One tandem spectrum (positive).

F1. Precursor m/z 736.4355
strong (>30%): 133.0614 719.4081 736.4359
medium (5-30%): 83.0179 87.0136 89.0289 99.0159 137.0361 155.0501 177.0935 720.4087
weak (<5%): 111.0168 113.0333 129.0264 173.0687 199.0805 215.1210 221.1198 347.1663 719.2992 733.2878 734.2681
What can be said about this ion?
Main product ions: 719.4081 C40H60N2NaO6S+, 215.1210 C10H19N2OS+, 177.0935 C8H17O2S+, 173.0687 C8H10N2NaO+, 129.0264 C2H6N2NaO3+, 111.0168 C2H4N2NaO2+. Formula C40H63N3O6S ([M+Na]+), rings plus double bonds: 11. No structure assigned. RT = 2.9 min

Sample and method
Organism or sample type: Homo sapiens
Mass spectrometer: maXis
Treatment: storage in 100% ethanol
Material: feces on swab
Dataset: 20200205 FecalKit LCMS Evaluation
Keywords: fecal, swabs
Repository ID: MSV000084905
